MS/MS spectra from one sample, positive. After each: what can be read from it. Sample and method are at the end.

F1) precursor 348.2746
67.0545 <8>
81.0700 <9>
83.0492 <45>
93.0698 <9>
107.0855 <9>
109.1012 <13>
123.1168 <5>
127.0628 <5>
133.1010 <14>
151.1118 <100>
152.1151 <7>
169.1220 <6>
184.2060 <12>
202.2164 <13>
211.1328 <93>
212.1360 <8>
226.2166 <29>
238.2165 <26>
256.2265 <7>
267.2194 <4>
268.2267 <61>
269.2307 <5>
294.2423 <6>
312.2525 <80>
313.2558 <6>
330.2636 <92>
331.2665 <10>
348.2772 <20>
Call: C18H38NO5+; most likely C18H37NO5 as [M+H]+. No structure assigned. It comes off at 4.5 min.
Fragment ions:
348.2772 C18H38NO5+ precursor
330.2636 C18H36NO4+ (H2O lost)
312.2525 C18H34NO3+ (2 H2O lost)
294.2423 C18H32NO2+ (3 H2O lost)
268.2267 C16H30NO2+ (C2H8O3 lost)
256.2265 C15H30NO2+ (C3H8O3 lost)
238.2165 C15H28NO+
226.2166 C14H28NO+
202.2164 C12H28NO+
184.2060 C12H26N+
169.1220 C10H17O2+
151.1118 C10H15O+
123.1168 C9H15+
109.1012 C8H13+
107.0855 C8H11+
93.0698 C7H9+
83.0492 C5H7O+
81.0700 C6H9+
67.0545 C5H7+

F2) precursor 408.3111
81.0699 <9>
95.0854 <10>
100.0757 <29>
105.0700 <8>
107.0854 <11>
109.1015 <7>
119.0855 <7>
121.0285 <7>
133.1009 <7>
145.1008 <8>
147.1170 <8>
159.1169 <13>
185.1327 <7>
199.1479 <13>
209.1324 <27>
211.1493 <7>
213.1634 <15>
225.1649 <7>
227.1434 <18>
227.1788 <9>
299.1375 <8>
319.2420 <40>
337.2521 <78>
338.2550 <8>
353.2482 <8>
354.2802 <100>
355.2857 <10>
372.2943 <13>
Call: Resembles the [M+H]+ spectrum of a known compound (CC(CCC(=O)OCCN)C1CCC2C3C(O)CC4CC(O)CCC4(C)C3CC(O)C12C, m/z 452.3370); the precursor differs by -C2H4O. That gives C24H41NO4 ([M+H]+). The link is tentative. It comes off at 4.5 min.
Fragment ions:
354.2802 C24H36NO+ (3 H2O lost)
337.2521 C24H33O+ (H9NO3 lost)
319.2420 C24H31+ (H11NO4 lost)
213.1634 C16H21+
209.1324 C16H17+
199.1479 C15H19+
185.1327 C14H17+
159.1169 C12H15+
147.1170 C11H15+
119.0855 C9H11+
109.1015 C8H13+
107.0854 C8H11+
105.0700 C8H9+
100.0757 C5H10NO+
95.0854 C7H11+

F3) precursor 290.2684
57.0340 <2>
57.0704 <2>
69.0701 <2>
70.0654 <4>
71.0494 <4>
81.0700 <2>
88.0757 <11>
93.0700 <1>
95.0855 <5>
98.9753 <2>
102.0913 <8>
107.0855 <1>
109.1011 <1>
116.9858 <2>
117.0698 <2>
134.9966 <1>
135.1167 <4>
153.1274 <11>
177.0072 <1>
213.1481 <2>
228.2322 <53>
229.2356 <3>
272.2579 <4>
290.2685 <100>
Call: The ion is C16H36NO3+. It comes off at 4.7 min.
Fragment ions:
290.2685 C16H36NO3+ precursor
272.2579 C16H34NO2+ (H2O lost)
228.2322 C14H30NO+ (C2H6O2 lost)
153.1274 C10H17O+
135.1167 C10H15+
102.0913 C5H12NO+
95.0855 C7H11+
88.0757 C4H10NO+
81.0700 C6H9+
71.0494 C4H7O+
70.0654 C4H8N+
57.0704 C4H9+
57.0340 C3H5O+

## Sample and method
Organism: Homo sapiens
MS platform: Q Exactive
Study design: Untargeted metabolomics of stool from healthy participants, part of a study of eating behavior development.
Sample metadata: material: stool; clinical group: healthy; method: C18 RP-UHPLC, Q Exactive, positive mode; extract: ethanol-water (9:1)
Project: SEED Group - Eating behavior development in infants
Keywords: Metabolomics
Repository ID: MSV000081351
